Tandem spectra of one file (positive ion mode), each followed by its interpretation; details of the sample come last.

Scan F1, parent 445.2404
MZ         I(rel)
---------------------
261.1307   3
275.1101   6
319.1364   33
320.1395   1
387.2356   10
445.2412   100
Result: Likely formula C20H38O9 ([M+Na]+, ion C20H38NaO9+). Estimated probability 0.99. Elutes at 5.3 min.
Candidates for C20H38O9 [M+Na]+, with the chance of each: CCCCCCCC(=O)OCCOCCOCCOCCOCCOCC(=O)O: 45%; CCCCC(CC)C(=O)OCCOCCOCCOCCOCCOCC(=O)O: 26%; not listed: 29%
Peaks: m/z 261.1307 C10H22NaO6+ (loss of C10H16O3); m/z 275.1101 C10H20NaO7+ (loss of C10H18O2); m/z 319.1364 C12H24NaO8+ (loss of C8H14O); m/z 387.2356 C18H36NaO7+ (loss of C2H2O2); m/z 445.2412 precursor

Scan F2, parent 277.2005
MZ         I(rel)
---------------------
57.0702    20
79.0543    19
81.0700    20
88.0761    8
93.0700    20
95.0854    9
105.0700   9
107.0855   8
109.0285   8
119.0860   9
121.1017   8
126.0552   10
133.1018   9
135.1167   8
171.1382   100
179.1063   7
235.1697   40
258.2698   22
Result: Likely formula C14H28O5 ([M+H]+, ion C14H29O5+). Estimated probability 0.96. Elutes at 5.1 min.
Candidates for C14H28O5 [M+H]+, with the chance of each: 2-[2-(2-hydroxyethoxy)ethoxy]ethyl octanoate, CCCCCCCC(=O)OCCOCCOCCO: 34%; 2-[2-(2-hydroxyethoxy)ethoxy]ethyl 2-ethylhexanoate, CCCCC(CC)C(=O)OCCOCCOCCO: 4%; not listed: 62%
Peaks: m/z 57.0702 C4H9+; m/z 79.0543 C6H7+ (loss of C8H22O5); m/z 81.0700 C6H9+ (loss of C8H20O5); m/z 93.0700 C7H9+ (loss of C7H20O5); m/z 95.0854 C7H11+ (loss of C7H18O5); m/z 105.0700 C8H9+ (loss of C6H20O5); m/z 107.0855 C8H11+ (loss of C6H18O5); m/z 109.0285 C6H5O2+ (loss of C8H24O3); m/z 119.0860 C9H11+ (loss of C5H18O5); m/z 121.1017 C9H13+ (loss of C5H16O5); m/z 135.1167 C10H15+ (loss of C4H14O5); m/z 171.1382 C10H19O2+ (loss of C4H10O3); m/z 179.1063 C11H15O2+ (loss of C3H14O3)

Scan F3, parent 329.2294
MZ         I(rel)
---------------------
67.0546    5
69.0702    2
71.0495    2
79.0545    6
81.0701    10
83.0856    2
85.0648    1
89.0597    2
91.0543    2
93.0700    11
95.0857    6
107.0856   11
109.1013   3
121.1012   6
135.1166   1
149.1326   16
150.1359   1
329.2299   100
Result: Likely formula C16H34O5 ([M+Na]+, ion C16H34NaO5+). Another ion of the same compound would help confirm this. Estimated probability 0.92. Elutes at 5.5 min.
Peaks: m/z 67.0546 C5H7+; m/z 69.0702 C5H9+; m/z 71.0495 C4H7O+; m/z 79.0545 C6H7+; m/z 81.0701 C6H9+; m/z 83.0856 C6H11+; m/z 85.0648 C5H9O+; m/z 89.0597 C4H9O2+; m/z 91.0543 C7H7+; m/z 93.0700 C7H9+; m/z 95.0857 C7H11+; m/z 107.0856 C8H11+; m/z 109.1013 C8H13+; m/z 121.1012 C9H13+; m/z 135.1166 C10H15+ (loss of C6H19NaO5); m/z 149.1326 C11H17+ (loss of C5H17NaO5); m/z 329.2299 precursor

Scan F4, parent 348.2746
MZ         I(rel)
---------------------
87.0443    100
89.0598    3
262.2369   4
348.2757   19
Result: Ion formula probably C18H38NO5+. Estimated probability 0.58. Elutes at 4.8 min.
Peaks: m/z 87.0443 C4H7O2+; m/z 348.2757 precursor

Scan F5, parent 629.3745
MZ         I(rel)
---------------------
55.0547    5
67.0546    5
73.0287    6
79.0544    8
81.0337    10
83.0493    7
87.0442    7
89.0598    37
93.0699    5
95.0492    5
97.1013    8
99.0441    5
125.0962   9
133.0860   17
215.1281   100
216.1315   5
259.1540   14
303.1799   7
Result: Ion formula C29H57O14+; adduct and structure open. Estimated probability 0.95. Elutes at 4.1 min.
Peaks: m/z 55.0547 C4H7+; m/z 67.0546 C5H7+; m/z 73.0287 C3H5O2+; m/z 79.0544 C6H7+; m/z 81.0337 C5H5O+; m/z 83.0493 C5H7O+; m/z 87.0442 C4H7O2+; m/z 89.0598 C4H9O2+; m/z 93.0699 C7H9+; m/z 95.0492 C6H7O+; m/z 97.1013 C7H13+; m/z 99.0441 C5H7O2+; m/z 125.0962 C8H13O+; m/z 215.1281 C11H19O4+; m/z 259.1540 C13H23O5+; m/z 303.1799 C15H27O6+

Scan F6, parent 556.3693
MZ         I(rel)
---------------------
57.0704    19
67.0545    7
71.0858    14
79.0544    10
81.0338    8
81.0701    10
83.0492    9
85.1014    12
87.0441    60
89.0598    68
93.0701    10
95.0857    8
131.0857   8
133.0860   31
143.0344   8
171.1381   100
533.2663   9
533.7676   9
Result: Likely formula C26H50O11 ([M+NH4]+, ion C26H54NO11+). Estimated probability 0.92. Elutes at 5.9 min.
Candidates for C26H50O11 [M+NH4]+, with the chance of each: CCCCCCCC(=O)OCCOCCOCCOCCOCCOCCOCCOCCOC(C)=O: 10%; CCCCC(CC)C(=O)OCCOCCOCCOCCOCCOCCOCCOCCOC(C)=O: 9%; CCCCCCCC(=O)OCCOCCOCCOCCOCCOCCOCCOCCC(=O)OC: 4%; CCCCCCCCCC(=O)OCCOCCOCCOCCOCCOCCOCCOCC(=O)O: 3%; not listed: 74%
Peaks: m/z 57.0704 C4H9+; m/z 67.0545 C5H7+; m/z 71.0858 C5H11+; m/z 79.0544 C6H7+; m/z 81.0338 C5H5O+; m/z 81.0701 C6H9+; m/z 83.0492 C5H7O+; m/z 85.1014 C6H13+; m/z 87.0441 C4H7O2+; m/z 89.0598 C4H9O2+; m/z 93.0701 C7H9+; m/z 95.0857 C7H11+; m/z 131.0857 C10H11+; m/z 143.0344 C6H7O4+; m/z 171.1381 C10H19O2+

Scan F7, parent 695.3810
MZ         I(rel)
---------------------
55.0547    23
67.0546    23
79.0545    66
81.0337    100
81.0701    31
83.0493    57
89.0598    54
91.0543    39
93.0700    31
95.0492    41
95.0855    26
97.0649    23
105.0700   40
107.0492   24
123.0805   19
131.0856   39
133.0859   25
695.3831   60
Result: Likely formula C31H60O15 ([M+Na]+, ion C31H60NaO15+). Another ion of the same compound would help confirm this. Estimated probability 0.92. Elutes at 4.1 min.
Peaks: m/z 55.0547 C4H7+; m/z 67.0546 C5H7+; m/z 79.0545 C6H7+; m/z 81.0337 C5H5O+; m/z 81.0701 C6H9+; m/z 83.0493 C5H7O+; m/z 89.0598 C4H9O2+; m/z 91.0543 C7H7+; m/z 93.0700 C7H9+; m/z 95.0492 C6H7O+; m/z 95.0855 C7H11+; m/z 97.0649 C6H9O+; m/z 105.0700 C8H9+; m/z 107.0492 C7H7O+; m/z 123.0805 C8H11O+; m/z 131.0856 C10H11+; m/z 695.3831 precursor

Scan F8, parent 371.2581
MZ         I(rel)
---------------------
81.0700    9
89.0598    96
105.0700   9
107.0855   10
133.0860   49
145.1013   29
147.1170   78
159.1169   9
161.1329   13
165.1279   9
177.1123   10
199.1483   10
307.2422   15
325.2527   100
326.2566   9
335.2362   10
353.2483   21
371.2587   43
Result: Ion formula C24H35O3+; adduct and structure open. Estimated probability 1.00. Elutes at 5.5 min.
Candidates for C24H36O4 [M+H-H2O]+, with the chance of each: 3,12-Diketocholanic acid, CC(CCC(=O)O)C1CCC2C3CCC4CC(=O)CCC4(C)C3CC(=O)C12C: 26%; not listed: 74%
Peaks: m/z 81.0700 C6H9+; m/z 105.0700 C8H9+; m/z 107.0855 C8H11+; m/z 145.1013 C11H13+; m/z 147.1170 C11H15+; m/z 159.1169 C12H15+; m/z 161.1329 C12H17+; m/z 165.1279 C11H17O+; m/z 199.1483 C15H19+ (loss of C9H16O3); m/z 307.2422 C23H31+ (loss of CH2O2 + H2O); m/z 325.2527 C23H33O+ (loss of CH2O2); m/z 335.2362 C24H31O+ (loss of 2 H2O); m/z 353.2483 C24H33O2+ (loss of H2O); m/z 371.2587 precursor

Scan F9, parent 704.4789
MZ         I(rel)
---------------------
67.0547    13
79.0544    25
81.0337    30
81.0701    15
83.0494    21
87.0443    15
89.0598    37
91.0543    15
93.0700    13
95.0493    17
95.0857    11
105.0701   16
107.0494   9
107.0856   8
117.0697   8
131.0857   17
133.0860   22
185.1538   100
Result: Likely formula C33H66O14 ([M+NH4]+, ion C33H70NO14+). Estimated probability 0.94. Elutes at 5.7 min.
Candidates for C33H66O14 [M+NH4]+, with the chance of each: CCCCCCCCC(=O)OCCOCCOCCOCCOCCOCCOCCOCCOCCOCCOCCOCCO: 43%; not listed: 57%
Peaks: m/z 67.0547 C5H7+; m/z 79.0544 C6H7+; m/z 81.0337 C5H5O+; m/z 81.0701 C6H9+; m/z 83.0494 C5H7O+; m/z 87.0443 C4H7O2+; m/z 89.0598 C4H9O2+; m/z 91.0543 C7H7+; m/z 93.0700 C7H9+; m/z 95.0493 C6H7O+; m/z 95.0857 C7H11+; m/z 105.0701 C8H9+; m/z 107.0494 C7H7O+; m/z 107.0856 C8H11+; m/z 117.0697 C9H9+; m/z 131.0857 C10H11+; m/z 185.1538 C11H21O2+

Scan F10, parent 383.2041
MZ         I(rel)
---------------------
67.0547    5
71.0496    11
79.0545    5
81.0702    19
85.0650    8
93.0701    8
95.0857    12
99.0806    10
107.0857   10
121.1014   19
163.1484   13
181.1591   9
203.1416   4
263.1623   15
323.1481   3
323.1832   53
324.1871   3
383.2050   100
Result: Likely formula C18H32O7 ([M+Na]+, ion C18H32NaO7+). Estimated probability 0.95. Elutes at 4.8 min.
Peaks: m/z 67.0547 C5H7+; m/z 71.0496 C4H7O+; m/z 79.0545 C6H7+; m/z 81.0702 C6H9+; m/z 85.0650 C5H9O+; m/z 93.0701 C7H9+; m/z 95.0857 C7H11+; m/z 99.0806 C6H11O+; m/z 107.0857 C8H11+; m/z 121.1014 C9H13+; m/z 163.1484 C12H19+; m/z 181.1591 C12H21O+; m/z 203.1416 C12H20NaO+ (loss of C6H12O6); m/z 263.1623 C14H24NaO3+ (loss of C4H8O4); m/z 323.1481 C15H24NaO6+ (loss of C3H8O); m/z 323.1832 C16H28NaO5+ (loss of C2H4O2); m/z 383.2050 precursor

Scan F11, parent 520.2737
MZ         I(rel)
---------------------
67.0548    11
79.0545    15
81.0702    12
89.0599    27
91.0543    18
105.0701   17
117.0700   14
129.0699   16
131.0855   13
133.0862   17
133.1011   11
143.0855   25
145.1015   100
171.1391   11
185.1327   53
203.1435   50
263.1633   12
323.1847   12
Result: Likely formula C24H38O11 ([M+NH4]+, ion C24H42NO11+). Estimated probability 0.93. Elutes at 4.8 min.
Peaks: m/z 67.0548 C5H7+; m/z 79.0545 C6H7+; m/z 81.0702 C6H9+; m/z 89.0599 C4H9O2+; m/z 91.0543 C7H7+; m/z 105.0701 C8H9+; m/z 117.0700 C9H9+; m/z 129.0699 C10H9+; m/z 131.0855 C10H11+; m/z 143.0855 C11H11+; m/z 145.1015 C11H13+; m/z 171.1391 C10H19O2+; m/z 185.1327 C14H17+; m/z 203.1435 C14H19O+; m/z 323.1847 C18H27O5+ (loss of C6H15NO6)

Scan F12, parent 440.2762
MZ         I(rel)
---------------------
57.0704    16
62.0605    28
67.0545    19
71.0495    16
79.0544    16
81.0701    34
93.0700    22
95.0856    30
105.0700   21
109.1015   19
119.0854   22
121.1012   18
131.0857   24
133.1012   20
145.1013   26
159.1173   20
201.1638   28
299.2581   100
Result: [M+H]+ of LPE 15:0, C20H42NO7P (rule-based lipid annotation). Branching and the place of the chain on the backbone are not determined. Elutes at 5.9 min.
Peaks: m/z 57.0704 C4H9+; m/z 62.0605 C2H8NO+; m/z 67.0545 C5H7+; m/z 71.0495 C4H7O+; m/z 79.0544 C6H7+; m/z 81.0701 C6H9+; m/z 93.0700 C7H9+; m/z 95.0856 C7H11+; m/z 105.0700 C8H9+; m/z 109.1015 C8H13+; m/z 119.0854 C9H11+; m/z 121.1012 C9H13+; m/z 131.0857 C10H11+; m/z 145.1013 C11H13+; m/z 159.1173 C12H15+; m/z 201.1638 C15H21+; m/z 299.2581 C18H35O3+ (loss of C2H8NO4P)

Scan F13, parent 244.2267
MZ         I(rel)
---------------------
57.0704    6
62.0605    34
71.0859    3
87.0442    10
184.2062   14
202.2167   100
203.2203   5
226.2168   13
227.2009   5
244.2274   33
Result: Likely formula C14H29NO2 ([M+H]+, ion C14H30NO2+). Estimated probability 0.99. Elutes at 5.6 min.
Candidates for C14H29NO2 [M+H]+, with the chance of each: CCCCCCCCCCN(CCO)C(C)=O (in silico): 21%; not listed: 79%
Peaks: m/z 57.0704 C4H9+ (loss of C10H21NO2); m/z 62.0605 C2H8NO+ (loss of C12H22O); m/z 87.0442 C4H7O2+ (loss of C10H23N); m/z 184.2062 C12H26N+ (loss of C2H4O2); m/z 202.2167 C12H28NO+ (loss of C2H2O); m/z 226.2168 C14H28NO+ (loss of H2O); m/z 227.2009 C14H27O2+ (loss of NH3); m/z 244.2274 precursor

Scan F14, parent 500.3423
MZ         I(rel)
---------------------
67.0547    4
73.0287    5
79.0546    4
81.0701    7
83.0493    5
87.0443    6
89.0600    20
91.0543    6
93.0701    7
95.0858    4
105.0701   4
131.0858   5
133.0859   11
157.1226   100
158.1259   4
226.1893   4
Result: Likely formula C23H46O10 ([M+NH4]+, ion C23H50NO10+). Estimated probability 0.97. Elutes at 4.9 min.
Candidates for C23H46O10 [M+NH4]+, with the chance of each: CCCCCCC(=O)OCCOCCOCCOCCOCCOCCOCCOCCO: 43%; not listed: 57%
Peaks: m/z 67.0547 C5H7+; m/z 73.0287 C3H5O2+; m/z 79.0546 C6H7+; m/z 81.0701 C6H9+; m/z 83.0493 C5H7O+; m/z 87.0443 C4H7O2+; m/z 89.0600 C4H9O2+; m/z 91.0543 C7H7+; m/z 93.0701 C7H9+; m/z 105.0701 C8H9+; m/z 131.0858 C10H11+; m/z 157.1226 C9H17O2+

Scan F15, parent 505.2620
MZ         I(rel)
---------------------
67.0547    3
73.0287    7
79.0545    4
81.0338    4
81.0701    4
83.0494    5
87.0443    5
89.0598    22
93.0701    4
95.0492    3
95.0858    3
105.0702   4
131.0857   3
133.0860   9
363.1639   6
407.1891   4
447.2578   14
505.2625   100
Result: Likely formula C22H42O11 ([M+Na]+, ion C22H42NaO11+). Another ion of the same compound would help confirm this. Estimated probability 0.92. Elutes at 4.5 min.
Peaks: m/z 67.0547 C5H7+; m/z 73.0287 C3H5O2+; m/z 79.0545 C6H7+; m/z 81.0338 C5H5O+; m/z 81.0701 C6H9+; m/z 83.0494 C5H7O+; m/z 87.0443 C4H7O2+; m/z 89.0598 C4H9O2+; m/z 93.0701 C7H9+; m/z 95.0492 C6H7O+; m/z 95.0858 C7H11+; m/z 105.0702 C8H9+; m/z 131.0857 C10H11+; m/z 407.1891 C16H32NaO10+ (loss of C6H10O); m/z 505.2625 precursor

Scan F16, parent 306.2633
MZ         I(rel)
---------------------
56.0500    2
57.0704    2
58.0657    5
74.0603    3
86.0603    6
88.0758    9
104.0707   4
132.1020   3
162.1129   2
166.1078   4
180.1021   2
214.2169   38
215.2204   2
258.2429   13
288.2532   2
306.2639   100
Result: Ion formula probably C16H36NO4+. Estimated probability 0.89. Elutes at 4.4 min.
Peaks: m/z 56.0500 C3H6N+; m/z 57.0704 C4H9+; m/z 58.0657 C3H8N+; m/z 74.0603 C3H8NO+; m/z 86.0603 C4H8NO+; m/z 88.0758 C4H10NO+; m/z 104.0707 C4H10NO2+; m/z 132.1020 C6H14NO2+ (loss of C10H22O2); m/z 162.1129 C7H16NO3+ (loss of C9H20O); m/z 166.1078 C6H16NO4+ (loss of C10H20); m/z 214.2169 C13H28NO+ (loss of C3H8O3); m/z 258.2429 C15H32NO2+ (loss of CH4O2); m/z 288.2532 C16H34NO3+ (loss of H2O); m/z 306.2639 precursor

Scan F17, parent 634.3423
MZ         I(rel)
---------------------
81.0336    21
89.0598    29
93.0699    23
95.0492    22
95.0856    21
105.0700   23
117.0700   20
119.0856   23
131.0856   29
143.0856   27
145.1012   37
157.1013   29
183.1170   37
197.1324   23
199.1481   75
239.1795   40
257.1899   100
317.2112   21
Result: Likely formula C30H48O13 ([M+NH4]+, ion C30H52NO13+). Estimated probability 0.98. Elutes at 5.7 min.
Peaks: m/z 81.0336 C5H5O+; m/z 89.0598 C4H9O2+; m/z 93.0699 C7H9+; m/z 95.0492 C6H7O+; m/z 95.0856 C7H11+; m/z 105.0700 C8H9+; m/z 117.0700 C9H9+; m/z 119.0856 C9H11+; m/z 131.0856 C10H11+; m/z 143.0856 C11H11+; m/z 145.1012 C11H13+; m/z 157.1013 C12H13+; m/z 183.1170 C14H15+; m/z 197.1324 C15H17+; m/z 199.1481 C15H19+; m/z 239.1795 C18H23+; m/z 257.1899 C18H25O+; m/z 317.2112 C20H29O3+

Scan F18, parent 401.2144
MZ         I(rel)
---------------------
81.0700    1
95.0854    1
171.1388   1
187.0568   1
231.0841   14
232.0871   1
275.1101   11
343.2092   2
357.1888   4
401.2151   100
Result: Likely formula C18H34O8 ([M+Na]+, ion C18H34NaO8+). Estimated probability 0.98. Elutes at 5.2 min.
Candidates for C18H34O8 [M+Na]+, with the chance of each: CCCCCCCC(=O)OCCOCCOCCOCCOCC(=O)O: 48%; CCCCC(CC)C(=O)OCCOCCOCCOCCOCC(=O)O: 25%; not listed: 27%
Peaks: m/z 81.0700 C6H9+; m/z 95.0854 C7H11+; m/z 171.1388 C10H19O2+; m/z 231.0841 C8H16NaO6+ (loss of C10H18O2); m/z 275.1101 C10H20NaO7+ (loss of C8H14O); m/z 343.2092 C16H32NaO6+ (loss of C2H2O2); m/z 357.1888 C16H30NaO7+ (loss of C2H4O); m/z 401.2151 precursor

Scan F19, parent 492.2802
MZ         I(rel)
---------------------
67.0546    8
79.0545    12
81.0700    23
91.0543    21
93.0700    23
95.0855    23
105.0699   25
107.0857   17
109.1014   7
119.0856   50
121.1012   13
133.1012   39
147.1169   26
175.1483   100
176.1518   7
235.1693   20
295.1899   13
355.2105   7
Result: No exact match. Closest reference: a known compound, CC(=CCC(COC1OC(CO)C(O)C(O)C1O)C(C)C(=O)O)CC1CC(C)C(=O)O1 ([M+NH4]+ 464.2490), shifted by +28.0313 (+C2H4). That gives C23H38O10 ([M+NH4]+). The link is tentative. Elutes at 5.7 min.
Peaks: m/z 67.0546 C5H7+; m/z 79.0545 C6H7+; m/z 81.0700 C6H9+; m/z 91.0543 C7H7+; m/z 93.0700 C7H9+; m/z 95.0855 C7H11+; m/z 105.0699 C8H9+; m/z 107.0857 C8H11+; m/z 109.1014 C8H13+; m/z 119.0856 C9H11+; m/z 121.1012 C9H13+; m/z 147.1169 C11H15+; m/z 175.1483 C13H19+

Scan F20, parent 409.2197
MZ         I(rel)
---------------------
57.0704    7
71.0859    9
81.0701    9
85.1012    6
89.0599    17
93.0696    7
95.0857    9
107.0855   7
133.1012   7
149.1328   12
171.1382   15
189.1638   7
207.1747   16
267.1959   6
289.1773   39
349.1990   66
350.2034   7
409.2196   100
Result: Likely formula C20H34O7 ([M+Na]+, ion C20H34NaO7+). Estimated probability 0.98. Elutes at 5.9 min.
Peaks: m/z 57.0704 C4H9+; m/z 71.0859 C5H11+; m/z 81.0701 C6H9+; m/z 85.1012 C6H13+; m/z 89.0599 C4H9O2+; m/z 93.0696 C7H9+; m/z 95.0857 C7H11+; m/z 107.0855 C8H11+; m/z 149.1328 C11H17+; m/z 171.1382 C10H19O2+; m/z 189.1638 C14H21+; m/z 207.1747 C14H23O+; m/z 267.1959 C16H27O3+ (loss of C4H7NaO4); m/z 289.1773 C16H26NaO3+ (loss of C4H8O4); m/z 349.1990 C18H30NaO5+ (loss of C2H4O2); m/z 409.2196 precursor

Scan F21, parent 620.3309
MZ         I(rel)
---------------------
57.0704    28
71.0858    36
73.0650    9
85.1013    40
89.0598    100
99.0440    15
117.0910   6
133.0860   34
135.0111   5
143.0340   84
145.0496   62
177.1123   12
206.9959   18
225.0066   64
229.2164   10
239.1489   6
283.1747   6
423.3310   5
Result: Likely formula C26H50O13S ([M+NH4]+, ion C26H54NO13S+). Likely class: Fatty Acyls. Estimated probability 0.96. Elutes at 5.7 min.
Candidates for C26H50O13S [M+NH4]+, with the chance of each: CCCCCCCCCCOCCOCCOCCOCCOCCOCCOC(=O)C(CC(=O)O)S(=O)(=O)O (in silico): 6%; CCCCCCCCCCOCCOCCOCCOCCOCCOCCOC(=O)CC(C(=O)O)S(=O)(=O)O (in silico): 5%; not listed: 89%
Peaks: m/z 57.0704 C4H9+; m/z 71.0858 C5H11+; m/z 73.0650 C4H9O+; m/z 85.1013 C6H13+; m/z 89.0598 C4H9O2+; m/z 99.0440 C5H7O2+; m/z 117.0910 C6H13O2+; m/z 135.0111 C4H7O3S+; m/z 143.0340 C6H7O4+; m/z 145.0496 C6H9O4+; m/z 177.1123 C8H17O4+; m/z 206.9959 C6H7O6S+; m/z 225.0066 C6H9O7S+; m/z 229.2164 C14H29O2+; m/z 239.1489 C10H23O6+; m/z 283.1747 C12H27O7+; m/z 423.3310 C22H47O7+ (loss of C4H7NO6S)

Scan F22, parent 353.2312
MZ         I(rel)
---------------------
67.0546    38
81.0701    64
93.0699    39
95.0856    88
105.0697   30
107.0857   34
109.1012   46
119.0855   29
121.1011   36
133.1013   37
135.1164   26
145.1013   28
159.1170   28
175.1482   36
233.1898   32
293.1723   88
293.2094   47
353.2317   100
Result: Likely formula C20H32O5 ([M+H]+, ion C20H33O5+). Estimated probability 0.92. Elutes at 5.9 min.
Peaks: m/z 67.0546 C5H7+; m/z 81.0701 C6H9+; m/z 93.0699 C7H9+; m/z 95.0856 C7H11+; m/z 105.0697 C8H9+; m/z 107.0857 C8H11+; m/z 109.1012 C8H13+; m/z 119.0855 C9H11+; m/z 121.1011 C9H13+; m/z 135.1164 C10H15+; m/z 145.1013 C11H13+; m/z 159.1170 C12H15+ (loss of C8H18O5); m/z 175.1482 C13H19+ (loss of C7H14O5); m/z 233.1898 C16H25O+ (loss of C4H8O4); m/z 353.2317 precursor

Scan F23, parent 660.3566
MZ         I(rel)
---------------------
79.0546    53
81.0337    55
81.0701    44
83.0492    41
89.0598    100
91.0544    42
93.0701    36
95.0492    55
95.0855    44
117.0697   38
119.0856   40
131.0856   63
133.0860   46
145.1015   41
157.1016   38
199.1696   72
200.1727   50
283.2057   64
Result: Likely formula C32H50O13 ([M+NH4]+, ion C32H54NO13+). Estimated probability 0.92. Elutes at 5.9 min.
Peaks: m/z 79.0546 C6H7+; m/z 81.0337 C5H5O+; m/z 81.0701 C6H9+; m/z 83.0492 C5H7O+; m/z 89.0598 C4H9O2+; m/z 91.0544 C7H7+; m/z 93.0701 C7H9+; m/z 95.0492 C6H7O+; m/z 95.0855 C7H11+; m/z 117.0697 C9H9+; m/z 119.0856 C9H11+; m/z 131.0856 C10H11+; m/z 145.1015 C11H13+; m/z 157.1016 C12H13+; m/z 199.1696 C12H23O2+; m/z 283.2057 C20H27O+

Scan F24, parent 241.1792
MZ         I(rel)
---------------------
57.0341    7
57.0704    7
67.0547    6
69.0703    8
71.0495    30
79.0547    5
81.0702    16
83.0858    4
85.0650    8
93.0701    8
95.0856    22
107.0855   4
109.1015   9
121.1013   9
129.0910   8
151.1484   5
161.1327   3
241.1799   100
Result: Ion formula C14H25O3+; adduct and structure open. Estimated probability 0.99. Elutes at 5.0 min.
Peaks: m/z 57.0341 C3H5O+ (loss of C11H20O2); m/z 57.0704 C4H9+ (loss of C10H16O3); m/z 67.0547 C5H7+ (loss of C9H18O3); m/z 69.0703 C5H9+ (loss of C9H16O3); m/z 71.0495 C4H7O+ (loss of C10H18O2); m/z 79.0547 C6H7+ (loss of C8H18O3); m/z 81.0702 C6H9+ (loss of C8H16O3); m/z 83.0858 C6H11+ (loss of C8H14O3); m/z 85.0650 C5H9O+ (loss of C9H16O2); m/z 93.0701 C7H9+ (loss of C7H16O3); m/z 95.0856 C7H11+ (loss of C7H14O3); m/z 107.0855 C8H11+ (loss of C6H14O3); m/z 109.1015 C8H13+ (loss of C6H12O3); m/z 121.1013 C9H13+ (loss of C5H12O3); m/z 129.0910 C7H13O2+ (loss of C7H12O); m/z 151.1484 C11H19+ (loss of C3H6O3); m/z 161.1327 C12H17+ (loss of C2H8O3); m/z 241.1799 precursor

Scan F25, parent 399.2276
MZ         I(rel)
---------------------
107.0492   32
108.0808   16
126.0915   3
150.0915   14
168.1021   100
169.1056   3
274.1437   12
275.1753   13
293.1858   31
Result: Likely formula C23H30N2O4 ([M+H]+, ion C23H31N2O4+). Estimated probability 0.85. Elutes at 4.3 min.
Peaks: m/z 107.0492 C7H7O+; m/z 108.0808 C7H10N+; m/z 150.0915 C9H12NO+; m/z 168.1021 C9H14NO2+; m/z 274.1437 C16H20NO3+ (loss of C7H11NO); m/z 275.1753 C16H23N2O2+ (loss of C7H8O2); m/z 293.1858 C16H25N2O3+ (loss of C7H6O)

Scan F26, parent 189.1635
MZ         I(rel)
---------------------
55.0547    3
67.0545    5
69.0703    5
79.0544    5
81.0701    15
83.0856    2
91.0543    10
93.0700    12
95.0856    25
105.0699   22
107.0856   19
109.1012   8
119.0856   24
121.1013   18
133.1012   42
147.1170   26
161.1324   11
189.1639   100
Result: Ion formula C14H21+; adduct and structure open. Estimated probability 1.00. Elutes at 5.6 min.
Peaks: m/z 55.0547 C4H7+ (loss of C10H14); m/z 67.0545 C5H7+ (loss of C9H14); m/z 69.0703 C5H9+ (loss of C9H12); m/z 79.0544 C6H7+ (loss of C8H14); m/z 81.0701 C6H9+ (loss of C8H12); m/z 83.0856 C6H11+ (loss of C8H10); m/z 91.0543 C7H7+ (loss of C7H14); m/z 93.0700 C7H9+ (loss of C7H12); m/z 95.0856 C7H11+ (loss of C7H10); m/z 105.0699 C8H9+ (loss of C6H12); m/z 107.0856 C8H11+ (loss of C6H10); m/z 109.1012 C8H13+ (loss of C6H8); m/z 119.0856 C9H11+ (loss of C5H10); m/z 121.1013 C9H13+ (loss of C5H8); m/z 147.1170 C11H15+ (loss of C3H6); m/z 161.1324 C12H17+ (loss of C2H4); m/z 189.1639 precursor

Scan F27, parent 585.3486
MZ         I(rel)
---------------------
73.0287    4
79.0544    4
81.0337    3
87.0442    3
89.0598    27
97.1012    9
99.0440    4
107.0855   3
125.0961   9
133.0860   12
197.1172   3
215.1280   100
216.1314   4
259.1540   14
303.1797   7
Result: Ion formula C27H53O13+; adduct and structure open. Estimated probability 0.94. Elutes at 4.1 min.
Peaks: m/z 89.0598 C4H9O2+; m/z 97.1012 C7H13+; m/z 99.0440 C5H7O2+; m/z 125.0961 C8H13O+; m/z 215.1280 C11H19O4+; m/z 259.1540 C13H23O5+; m/z 303.1797 C15H27O6+

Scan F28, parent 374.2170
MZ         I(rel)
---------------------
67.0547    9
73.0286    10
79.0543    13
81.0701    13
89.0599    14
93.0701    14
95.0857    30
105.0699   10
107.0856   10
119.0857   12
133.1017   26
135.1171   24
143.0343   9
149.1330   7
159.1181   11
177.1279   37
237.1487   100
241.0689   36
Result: Likely formula C18H28O7 ([M+NH4]+, ion C18H32NO7+). Estimated probability 0.96. Elutes at 4.9 min.
Peaks: m/z 67.0547 C5H7+; m/z 73.0286 C3H5O2+; m/z 79.0543 C6H7+; m/z 81.0701 C6H9+; m/z 89.0599 C4H9O2+; m/z 93.0701 C7H9+; m/z 95.0857 C7H11+; m/z 105.0699 C8H9+; m/z 107.0856 C8H11+; m/z 119.0857 C9H11+; m/z 135.1171 C10H15+; m/z 143.0343 C6H7O4+; m/z 149.1330 C11H17+; m/z 177.1279 C12H17O+ (loss of C6H15NO6); m/z 237.1487 C14H21O3+ (loss of C4H11NO4)

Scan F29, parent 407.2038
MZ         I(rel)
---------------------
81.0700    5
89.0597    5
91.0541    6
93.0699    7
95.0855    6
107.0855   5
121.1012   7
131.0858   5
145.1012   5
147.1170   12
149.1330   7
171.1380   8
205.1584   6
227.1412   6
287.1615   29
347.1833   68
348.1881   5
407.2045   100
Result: Likely formula C20H32O7 ([M+Na]+, ion C20H32NaO7+). Estimated probability 0.94. Elutes at 5.4 min.
Peaks: m/z 81.0700 C6H9+; m/z 89.0597 C4H9O2+; m/z 91.0541 C7H7+; m/z 93.0699 C7H9+; m/z 95.0855 C7H11+; m/z 107.0855 C8H11+; m/z 121.1012 C9H13+; m/z 131.0858 C10H11+; m/z 145.1012 C11H13+; m/z 147.1170 C11H15+; m/z 149.1330 C11H17+; m/z 171.1380 C10H19O2+; m/z 205.1584 C14H21O+; m/z 227.1412 C14H20NaO+ (loss of C6H12O6); m/z 287.1615 C16H24NaO3+ (loss of C4H8O4); m/z 347.1833 C18H28NaO5+ (loss of C2H4O2); m/z 407.2045 precursor

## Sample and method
Source: Homo sapiens
Mass spectrometer: Q Exactive
Sample: extract: 90% methanol; material: feces; method: C18 RP-UHPLC Q Exactive positive; swab type: S1
Dataset: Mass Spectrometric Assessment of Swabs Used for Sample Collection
Keywords: Swab, metabolomics, GNPS, feces
